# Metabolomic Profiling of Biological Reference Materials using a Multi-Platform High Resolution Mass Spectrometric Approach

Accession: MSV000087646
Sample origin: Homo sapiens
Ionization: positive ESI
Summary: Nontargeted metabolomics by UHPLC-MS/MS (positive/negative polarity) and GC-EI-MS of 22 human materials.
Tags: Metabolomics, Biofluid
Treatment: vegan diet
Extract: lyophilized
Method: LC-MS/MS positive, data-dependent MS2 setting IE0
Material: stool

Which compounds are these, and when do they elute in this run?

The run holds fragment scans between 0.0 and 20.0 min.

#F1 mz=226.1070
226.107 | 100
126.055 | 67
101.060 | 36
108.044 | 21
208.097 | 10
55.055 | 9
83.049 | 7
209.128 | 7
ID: Likely formula C11H15NO4 ([M+H]+, ion C11H16NO4+). (p = 0.85). Retention time: 6.4 min.
Peak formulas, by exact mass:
- 226.107: C11H16NO4+ (precursor)
- 208.097: C11H14NO3+ (loss of H2O)
- 126.055: C6H8NO2+
- 108.044: C6H6NO+
- 101.060: C5H9O2+
- 83.049: C5H7O+
- 55.055: C4H7+

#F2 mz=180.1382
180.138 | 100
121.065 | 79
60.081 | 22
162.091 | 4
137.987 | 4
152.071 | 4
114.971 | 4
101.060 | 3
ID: C11H18NO, seen as [M]+; assigned to Candicine, C[N+](C)(C)CCc1ccc(O)cc1. (p = 0.93). Retention time: 6.4 min.
Structure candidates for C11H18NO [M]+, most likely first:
- 93% Candicine, C[N+](C)(C)CCc1ccc(O)cc1
- 7% something else
Peak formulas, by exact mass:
- 180.138: C11H18NO+ (precursor)
- 121.065: C8H9O+ from *CCc1ccc(O)cc1
- 60.081: C3H10N+ protonated trimethylamine

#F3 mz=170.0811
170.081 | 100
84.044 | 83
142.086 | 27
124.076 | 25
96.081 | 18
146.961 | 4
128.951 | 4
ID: Ion formula C8H12NO3+; adduct and structure open. (p = 1.00). Retention time: 6.4 min.
Peak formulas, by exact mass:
- 170.081: C8H12NO3+ (precursor)
- 142.086: C7H12NO2+ (loss of CO)
- 124.076: C7H10NO+ (loss of CH2O2)
- 96.081: C6H10N+ (loss of C2H2O3)
- 84.044: C4H6NO+ (loss of C4H6O2)

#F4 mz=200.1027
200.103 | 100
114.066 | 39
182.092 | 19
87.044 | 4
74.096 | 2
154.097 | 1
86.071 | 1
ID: Likely formula C8H13N3O3 ([M+H]+, ion C8H14N3O3+). (p = 0.91). Retention time: 6.2 min.
Structure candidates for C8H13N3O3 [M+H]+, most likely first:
- 41% 4-(2-imino-3-methyl-5-oxoimidazolidin-1-yl)butanoic acid, CN1CC(=O)N(CCCC(=O)O)C1=N
- 5% CN1CC(=O)NC1=NCCCC(=O)O (in silico)
- 54% something else
Peak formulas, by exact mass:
- 200.103: C8H14N3O3+ (precursor)
- 182.092: C8H12N3O2+ (loss of H2O)
- 114.066: C4H8N3O+ (loss of C4H6O2)
- 87.044: C4H7O2+
- 74.096: C4H12N+

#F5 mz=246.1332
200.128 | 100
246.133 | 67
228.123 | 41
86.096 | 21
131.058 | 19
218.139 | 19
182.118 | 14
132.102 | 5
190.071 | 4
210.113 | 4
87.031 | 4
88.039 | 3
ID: Ion formula C11H20NO5+; adduct and structure open. (p = 1.00). Retention time: 6.5 min.
Peak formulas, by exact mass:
- 246.133: C11H20NO5+ (precursor)
- 228.123: C11H18NO4+ (loss of H2O)
- 218.139: C10H20NO4+ (loss of CO)
- 210.113: C11H16NO3+ (loss of 2 H2O)
- 200.128: C10H18NO3+ (loss of CH2O2)
- 190.071: C7H12NO5+ (loss of C4H8)
- 182.118: C10H16NO2+ (loss of CH2O2 + H2O)
- 132.102: C6H14NO2+
- 86.096: C5H12N+

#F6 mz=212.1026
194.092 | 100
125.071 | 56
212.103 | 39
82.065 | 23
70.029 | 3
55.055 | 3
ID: Likely formula C9H13N3O3 ([M+H]+, ion C9H14N3O3+). (p = 0.88). Retention time: 6.3 min.
Peak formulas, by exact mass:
- 212.103: C9H14N3O3+ (precursor)
- 194.092: C9H12N3O2+ (loss of H2O)
- 125.071: C6H9N2O+ (loss of C3H5NO2)
- 82.065: C5H8N+

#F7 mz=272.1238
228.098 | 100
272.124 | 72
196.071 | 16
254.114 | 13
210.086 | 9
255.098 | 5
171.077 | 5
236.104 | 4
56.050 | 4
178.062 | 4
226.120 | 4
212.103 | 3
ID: Likely formula C11H17N3O5 ([M+H]+, ion C11H18N3O5+). (p = 0.86). Retention time: 6.4 min.
Structure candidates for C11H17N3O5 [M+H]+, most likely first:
- 20% CC1CC2C(O)N=C(N)NC23C(O)C(=O)OC1C3O
- 80% something else
Peak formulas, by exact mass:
- 272.124: C11H18N3O5+ (precursor)
- 255.098: C11H15N2O5+ (loss of NH3)
- 254.114: C11H16N3O4+ (loss of H2O)
- 236.104: C11H14N3O3+ (loss of 2 H2O)
- 228.098: C9H14N3O4+ (loss of C2H4O)
- 210.086: C9H12N3O3+ (loss of C2H6O2)
- 196.071: C8H10N3O3+ (loss of C3H8O2)
- 171.077: C7H11N2O3+
- 56.050: C3H6N+

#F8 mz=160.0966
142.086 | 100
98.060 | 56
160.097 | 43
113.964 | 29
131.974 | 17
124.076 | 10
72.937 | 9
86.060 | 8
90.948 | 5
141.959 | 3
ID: Likely formula C7H13NO3 ([M+H]+, ion C7H14NO3+). (p = 0.99). Retention time: 6.3 min.
Structure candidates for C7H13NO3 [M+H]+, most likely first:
- 17% 1-(2,3-dihydroxypropyl)pyrrolidin-2-one, O=C1CCCN1CC(O)CO (in silico)
- 83% something else
Peak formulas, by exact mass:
- 160.097: C7H14NO3+ (precursor)
- 142.086: C7H12NO2+ (loss of H2O)
- 124.076: C7H10NO+ (loss of 2 H2O)
- 98.060: C5H8NO+ (loss of C2H6O2)
- 86.060: C4H8NO+ (loss of C3H6O2)

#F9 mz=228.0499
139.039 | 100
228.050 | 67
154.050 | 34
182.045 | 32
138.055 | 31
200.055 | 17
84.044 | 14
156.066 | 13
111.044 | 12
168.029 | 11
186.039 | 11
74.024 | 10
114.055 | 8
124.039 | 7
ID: Ion formula C9H10NO6+; adduct and structure open. (p = 0.99). Retention time: 6.3 min.
Peak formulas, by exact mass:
- 228.050: C9H10NO6+ (precursor)
- 200.055: C8H10NO5+ (loss of CO)
- 186.039: C7H8NO5+ (loss of C2H2O)
- 182.045: C8H8NO4+ (loss of CH2O2)
- 168.029: C7H6NO4+ (loss of C2H4O2)
- 156.066: C7H10NO3+ (loss of C2O3)
- 154.050: C7H8NO3+ (loss of C2H2O3)
- 139.039: C7H7O3+ (loss of C2H3NO3)
- 138.055: C7H8NO2+ (loss of C2H2O4)
- 124.039: C6H6NO2+
- 114.055: C5H8NO2+
- 111.044: C6H7O2+
- 84.044: C4H6NO+
- 74.024: C2H4NO2+

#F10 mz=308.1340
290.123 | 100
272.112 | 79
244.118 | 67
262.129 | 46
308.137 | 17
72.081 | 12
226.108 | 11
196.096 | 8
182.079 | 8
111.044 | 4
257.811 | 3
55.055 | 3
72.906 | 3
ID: Likely formula C12H21NO8 ([M+H]+, ion C12H22NO8+). (p = 0.94). Retention time: 6.6 min.
Structure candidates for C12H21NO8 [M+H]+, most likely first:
- 10% CC(C)CC(NC(=O)C1OC(O)C(O)C(O)C1O)C(=O)O (in silico)
- 90% something else
Peak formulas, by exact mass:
- 308.137: C12H22NO8+ (precursor)
- 290.123: C12H20NO7+ (loss of H2O)
- 272.112: C12H18NO6+ (loss of 2 H2O)
- 262.129: C11H20NO6+ (loss of CH2O2)
- 244.118: C11H18NO5+ (loss of CH2O2 + H2O)
- 226.108: C11H16NO4+ (loss of CH6O4)
- 196.096: C10H14NO3+
- 111.044: C6H7O2+
- 72.081: C4H10N+

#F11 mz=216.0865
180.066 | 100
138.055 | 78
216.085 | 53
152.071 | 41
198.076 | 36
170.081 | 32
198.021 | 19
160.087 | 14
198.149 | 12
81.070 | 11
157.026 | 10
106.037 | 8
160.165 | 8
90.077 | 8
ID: Likely formula C9H13NO5 ([M+H]+, ion C9H14NO5+). (p = 0.83). Retention time: 6.5 min.
Peak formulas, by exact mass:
- 216.085: C9H14NO5+ (precursor)
- 198.076: C9H12NO4+ (loss of H2O)
- 180.066: C9H10NO3+ (loss of 2 H2O)
- 170.081: C8H12NO3+ (loss of CH2O2)
- 152.071: C8H10NO2+ (loss of CH2O2 + H2O)
- 138.055: C7H8NO2+ (loss of C2H6O3)
- 81.070: C6H9+

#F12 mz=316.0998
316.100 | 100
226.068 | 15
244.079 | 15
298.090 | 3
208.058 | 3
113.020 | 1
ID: Likely formula C11H19NO8 ([M+Na]+, ion C11H19NNaO8+). (p = 0.91). Retention time: 5.8 min.
Structure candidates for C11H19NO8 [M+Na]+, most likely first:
- 36% N-Acetylmuramic Acid, CC(=O)NC1C(O)OC(CO)C(O)C1OC(C)C(=O)O
- 64% something else
Peak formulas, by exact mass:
- 316.100: C11H19NNaO8+ (precursor)
- 298.090: C11H17NNaO7+ (loss of H2O)
- 244.079: C8H15NNaO6+ (loss of C3H4O2)
- 226.068: C8H13NNaO5+ (loss of C3H6O3)
- 208.058: C8H11NNaO4+
- 113.020: C3H6NaO3+

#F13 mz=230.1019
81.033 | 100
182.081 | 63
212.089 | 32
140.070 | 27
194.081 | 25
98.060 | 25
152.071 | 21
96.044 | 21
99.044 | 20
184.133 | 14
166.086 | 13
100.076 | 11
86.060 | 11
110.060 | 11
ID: Ion formula C10H16NO5+; adduct and structure open. (p = 0.99). Retention time: 6.4 min.
Peak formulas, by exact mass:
- 194.081: C10H12NO3+ (loss of 2 H2O)
- 182.081: C9H12NO3+ (loss of CH4O2)
- 166.086: C9H12NO2+ (loss of CH2O2 + H2O)
- 152.071: C8H10NO2+ (loss of C2H6O3)
- 140.070: C7H10NO2+ (loss of C3H6O3)
- 110.060: C6H8NO+
- 100.076: C5H10NO+
- 99.044: C5H7O2+
- 98.060: C5H8NO+
- 96.044: C5H6NO+
- 86.060: C4H8NO+
- 81.033: C5H5O+

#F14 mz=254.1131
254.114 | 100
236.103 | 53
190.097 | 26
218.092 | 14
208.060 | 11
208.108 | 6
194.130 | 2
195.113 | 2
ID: Likely formula C11H15N3O4 ([M+H]+, ion C11H16N3O4+). (p = 0.84). Retention time: 6.6 min.
Structure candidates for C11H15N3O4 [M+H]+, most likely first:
- 5% CC(=O)CCC(=O)NC(Cc1cnc[nH]1)C(=O)O (in silico)
- 5% 2-[(4,6-dimethylpyrimidin-2-yl)amino]pentanedioic acid, Cc1cc(C)nc(NC(CCC(=O)O)C(=O)O)n1
- 90% something else
Peak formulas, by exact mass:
- 254.114: C11H16N3O4+ (precursor)
- 236.103: C11H14N3O3+ (loss of H2O)
- 218.092: C11H12N3O2+ (loss of 2 H2O)
- 208.108: C10H14N3O2+ (loss of CH2O2)
- 208.060: C10H10NO4+ (loss of CH6N2)
- 190.097: C10H12N3O+ (loss of CH2O2 + H2O)

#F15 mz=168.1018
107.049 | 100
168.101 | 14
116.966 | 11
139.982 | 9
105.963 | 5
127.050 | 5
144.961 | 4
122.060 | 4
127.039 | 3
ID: Ion formula C9H14NO2+; adduct and structure open. (p = 1.00). Retention time: 5.4 min.
Peak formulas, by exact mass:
- 168.101: C9H14NO2+ (precursor)
- 107.049: C7H7O+ (loss of C2H7NO)

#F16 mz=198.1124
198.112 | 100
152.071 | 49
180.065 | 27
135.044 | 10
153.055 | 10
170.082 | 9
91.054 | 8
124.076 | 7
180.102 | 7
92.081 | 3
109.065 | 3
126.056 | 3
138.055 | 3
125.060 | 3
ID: Ion formula C10H16NO3+; adduct and structure open. (p = 1.00). Retention time: 6.5 min.
Peak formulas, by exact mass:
- 198.112: C10H16NO3+ (precursor)
- 180.102: C10H14NO2+ (loss of H2O)
- 170.082: C8H12NO3+ (loss of C2H4)
- 153.055: C8H9O3+ (loss of C2H7N)
- 152.071: C8H10NO2+ (loss of C2H6O)
- 138.055: C7H8NO2+ (loss of C3H8O)
- 135.044: C8H7O2+ (loss of C2H9NO)
- 125.060: C7H9O2+ (loss of C3H7NO)
- 124.076: C7H10NO+ (loss of C3H6O2)
- 109.065: C7H9O+ (loss of C3H7NO2)
- 91.054: C7H7+

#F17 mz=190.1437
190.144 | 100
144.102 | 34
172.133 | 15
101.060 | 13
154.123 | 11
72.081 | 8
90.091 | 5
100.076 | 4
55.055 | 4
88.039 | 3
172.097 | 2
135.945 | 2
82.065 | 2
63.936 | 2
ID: Likely formula C9H19NO3 ([M+H]+, ion C9H20NO3+). (p = 0.90). Retention time: 5.8 min.
Structure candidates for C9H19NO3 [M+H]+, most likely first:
- 8% CC(O)C(C)NCCCCC(=O)O (in silico)
- 7% 5-(4-hydroxybutylamino)pentanoic acid, O=C(O)CCCCNCCCCO
- 85% something else
Peak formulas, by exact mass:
- 190.144: C9H20NO3+ (precursor)
- 172.133: C9H18NO2+ (loss of H2O)
- 154.123: C9H16NO+ (loss of 2 H2O)
- 144.102: C7H14NO2+ (loss of C2H6O)
- 101.060: C5H9O2+ (loss of C4H11NO)
- 100.076: C5H10NO+ (loss of C4H10O2)
- 90.091: C4H12NO+
- 88.039: C3H6NO2+
- 82.065: C5H8N+
- 72.081: C4H10N+
- 55.055: C4H7+

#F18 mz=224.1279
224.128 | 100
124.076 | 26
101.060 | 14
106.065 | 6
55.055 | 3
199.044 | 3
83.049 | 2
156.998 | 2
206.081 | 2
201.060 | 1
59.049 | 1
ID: Ion formula C12H18NO3+; adduct and structure open. (p = 1.00). Retention time: 6.5 min.
Peak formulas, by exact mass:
- 224.128: C12H18NO3+ (precursor)
- 124.076: C7H10NO+
- 106.065: C7H8N+
- 101.060: C5H9O2+
- 83.049: C5H7O+
- 55.055: C4H7+

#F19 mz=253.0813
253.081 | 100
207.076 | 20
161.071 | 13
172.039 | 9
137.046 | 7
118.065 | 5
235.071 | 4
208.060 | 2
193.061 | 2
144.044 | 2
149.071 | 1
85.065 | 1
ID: Best ion formula, uncertain: C11H13N2O5+. This ion alone may not settle the call. (p = 0.76). Retention time: 6.6 min.
Peak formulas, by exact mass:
- 253.081: C11H13N2O5+ (precursor)
- 235.071: C11H11N2O4+ (loss of H2O)
- 208.060: C10H10NO4+ (loss of CH3NO)
- 207.076: C10H11N2O3+ (loss of CH2O2)
- 193.061: C9H9N2O3+ (loss of C2H4O2)
- 172.039: C10H6NO2+ (loss of CH7NO3)
- 161.071: C9H9N2O+ (loss of C2H4O4)
- 144.044: C9H6NO+
- 118.065: C8H8N+

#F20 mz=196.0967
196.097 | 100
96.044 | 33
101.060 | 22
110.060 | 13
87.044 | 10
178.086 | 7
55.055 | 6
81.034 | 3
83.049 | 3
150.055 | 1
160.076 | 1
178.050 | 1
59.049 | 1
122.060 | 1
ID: Ion formula C10H14NO3+; adduct and structure open. (p = 0.99). Retention time: 6.5 min.
Structure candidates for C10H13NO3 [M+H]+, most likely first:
- 14% 5-(4-oxo-1-pyridinyl)pentanoic acid, O=C(O)CCCCn1ccc(=O)cc1
- 3% O=C([O-])CCCC[n+]1cccc(O)c1 (in silico)
- 83% something else
Peak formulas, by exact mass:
- 196.097: C10H14NO3+ (precursor)
- 178.086: C10H12NO2+ (loss of H2O)
- 160.076: C10H10NO+ (loss of 2 H2O)
- 150.055: C8H8NO2+ (loss of C2H6O)
- 110.060: C6H8NO+ (loss of C4H6O2)
- 101.060: C5H9O2+ (loss of C5H5NO)
- 96.044: C5H6NO+
- 87.044: C4H7O2+
- 83.049: C5H7O+
- 81.034: C5H5O+
- 59.049: C3H7O+
- 55.055: C4H7+

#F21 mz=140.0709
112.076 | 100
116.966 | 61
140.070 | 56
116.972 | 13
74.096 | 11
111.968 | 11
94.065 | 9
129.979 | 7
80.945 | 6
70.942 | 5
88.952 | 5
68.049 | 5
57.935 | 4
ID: Ion formula C7H10NO2+; adduct and structure open. (p = 1.00). Retention time: 6.0 min.
Peak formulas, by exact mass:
- 140.070: C7H10NO2+ (precursor)
- 112.076: C6H10NO+ (loss of CO)
- 94.065: C6H8N+ (loss of CH2O2)
- 68.049: C4H6N+ (loss of C3H4O2)

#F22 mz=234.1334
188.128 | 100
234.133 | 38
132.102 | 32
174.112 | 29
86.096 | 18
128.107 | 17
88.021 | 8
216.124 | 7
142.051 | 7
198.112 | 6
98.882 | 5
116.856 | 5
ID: Likely formula C10H19NO5 ([M+H]+, ion C10H20NO5+). Likely class: Carboxylic acids and derivatives. (p = 0.94). Retention time: 5.4 min.
Structure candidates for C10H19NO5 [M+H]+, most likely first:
- 16% CC(C)CC(NCC(O)CC(=O)O)C(=O)O (in silico)
- 11% CC(C)CC(NCCC(O)C(=O)O)C(=O)O
- 73% something else
Peak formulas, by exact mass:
- 234.133: C10H20NO5+ (precursor)
- 216.124: C10H18NO4+ (loss of H2O)
- 198.112: C10H16NO3+ (loss of 2 H2O)
- 188.128: C9H18NO3+ (loss of CH2O2)
- 174.112: C8H16NO3+ (loss of C2H4O2)
- 132.102: C6H14NO2+
- 128.107: C7H14NO+
- 86.096: C5H12N+

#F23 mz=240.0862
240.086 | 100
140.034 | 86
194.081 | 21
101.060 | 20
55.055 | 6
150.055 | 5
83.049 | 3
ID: Likely formula C11H13NO5 ([M+H]+, ion C11H14NO5+). (p = 0.94). Retention time: 6.4 min.
Peak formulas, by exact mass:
- 240.086: C11H14NO5+ (precursor)
- 194.081: C10H12NO3+ (loss of CH2O2)
- 150.055: C8H8NO2+ (loss of C3H6O3)
- 140.034: C6H6NO3+
- 101.060: C5H9O2+
- 55.055: C4H7+

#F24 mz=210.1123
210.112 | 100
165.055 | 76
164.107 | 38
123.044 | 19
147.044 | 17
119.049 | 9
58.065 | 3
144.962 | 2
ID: Likely formula C11H15NO3 ([M+H]+, ion C11H16NO3+). (p = 0.97). Retention time: 6.2 min.
Structure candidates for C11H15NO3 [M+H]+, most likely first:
- 24% CN(C)C(Cc1ccc(O)cc1)C(=O)O
- 76% something else
Peak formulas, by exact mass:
- 210.112: C11H16NO3+ (precursor)
- 165.055: C9H9O3+ (loss of C2H7N)
- 164.107: C10H14NO+ (loss of CH2O2)
- 147.044: C9H7O2+ (loss of C2H9NO)
- 123.044: C7H7O2+ (loss of C4H9NO)
- 119.049: C8H7O+ (loss of C3H9NO2)

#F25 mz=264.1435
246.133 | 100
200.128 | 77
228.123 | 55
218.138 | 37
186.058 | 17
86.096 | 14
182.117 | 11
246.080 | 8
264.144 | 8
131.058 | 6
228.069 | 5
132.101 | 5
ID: Level 3: related to the [M+H]+ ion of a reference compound, CC(C)CC(NC(C=O)C(O)C(O)C(O)CO)C(=O)O, with -CH2O (-30.0106 Da). So [M+H]+ of C11H21NO6. The formula is firmer than the structure. Retention time: 5.7 min.
Peak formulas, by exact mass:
- 264.144: C11H22NO6+ (precursor)
- 246.133: C11H20NO5+ (loss of H2O)
- 228.123: C11H18NO4+ (loss of 2 H2O)
- 218.138: C10H20NO4+ (loss of CH2O2)
- 200.128: C10H18NO3+ (loss of CH2O2 + H2O)
- 182.117: C10H16NO2+ (loss of CH6O4)
- 132.101: C6H14NO2+
- 86.096: C5H12N+

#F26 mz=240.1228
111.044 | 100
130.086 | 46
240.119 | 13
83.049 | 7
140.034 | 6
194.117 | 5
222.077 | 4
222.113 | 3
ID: Likely formula C12H17NO4 ([M+H]+, ion C12H18NO4+). (p = 0.99). Retention time: 6.5 min.
Structure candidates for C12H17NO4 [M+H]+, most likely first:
- 13% O=C(O)C1(NCc2ccc(CO)o2)CCCC1
- 87% something else
Peak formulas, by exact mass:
- 194.117: C11H16NO2+ (loss of CH2O2)
- 140.034: C6H6NO3+
- 130.086: C6H12NO2+
- 111.044: C6H7O2+
- 83.049: C5H7O+

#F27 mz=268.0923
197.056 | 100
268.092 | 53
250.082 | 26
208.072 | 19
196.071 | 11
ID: Best ion formula, uncertain: C11H14N3O5+. (p = 0.72). Retention time: 5.3 min.
Peak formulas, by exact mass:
- 268.092: C11H14N3O5+ (precursor)
- 250.082: C11H12N3O4+ (loss of H2O)
- 208.072: C9H10N3O3+ (loss of C2H4O2)
- 197.056: C8H9N2O4+ (loss of C3H5NO)
- 196.071: C8H10N3O3+ (loss of C3H4O2)

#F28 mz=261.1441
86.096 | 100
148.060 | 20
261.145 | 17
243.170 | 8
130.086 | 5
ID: Level 3: C11H20N2O5 | [M+H]+ | Leu-Glu or isomer | CC(C)CC(N)C(=O)NC(CCC(=O)O)C(=O)O The isomer Isoleucylglutamate (CCC(C)C(N)C(=O)NC(CCC(=O)O)C(=O)O) fits about as well. Retention time: 6.4 min.
Peak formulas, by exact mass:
- 261.145: C11H21N2O5+ (precursor)
- 148.060: C5H10NO4+
- 130.086: C6H12NO2+
- 86.096: C5H12N+

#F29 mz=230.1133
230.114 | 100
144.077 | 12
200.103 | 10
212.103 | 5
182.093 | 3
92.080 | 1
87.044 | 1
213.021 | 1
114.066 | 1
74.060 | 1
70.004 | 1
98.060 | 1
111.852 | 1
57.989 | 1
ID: Ion formula C9H16N3O4+; adduct and structure open. (p = 0.99). Retention time: 6.0 min.
Peak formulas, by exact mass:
- 230.114: C9H16N3O4+ (precursor)
- 212.103: C9H14N3O3+ (loss of H2O)
- 200.103: C8H14N3O3+ (loss of CH2O)
- 182.093: C8H12N3O2+ (loss of CH4O2)
- 144.077: C5H10N3O2+ (loss of C4H6O2)
- 114.066: C4H8N3O+
- 98.060: C5H8NO+
- 87.044: C4H7O2+
- 74.060: C3H8NO+

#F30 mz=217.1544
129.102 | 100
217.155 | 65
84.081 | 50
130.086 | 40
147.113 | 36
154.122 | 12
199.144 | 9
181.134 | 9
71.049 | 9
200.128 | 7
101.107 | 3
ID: C10H20N2O3, seen as [M+H]+. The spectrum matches Lys-C4:0, CCCC(=O)NC(CCCCN)C(=O)O (MSI level 2). Ambiguous: C4:0 N-Acyl Lysine (CCCC(=O)NCCCCC(N)C(=O)O) fits too. Retention time: 5.8 min.
Peak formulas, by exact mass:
- 217.155: C10H21N2O3+ (precursor)
- 200.128: C10H18NO3+ (loss of NH3)
- 199.144: C10H19N2O2+ (loss of H2O)
- 181.134: C10H17N2O+ (loss of 2 H2O)
- 154.122: C9H16NO+ (loss of CH5NO2)
- 147.113: C6H15N2O2+ (loss of C4H6O)
- 130.086: C6H12NO2+ (loss of C4H9NO)
- 129.102: C6H13N2O+ (loss of C4H8O2)
- 101.107: C5H13N2+
- 84.081: C5H10N+
- 71.049: C4H7O+
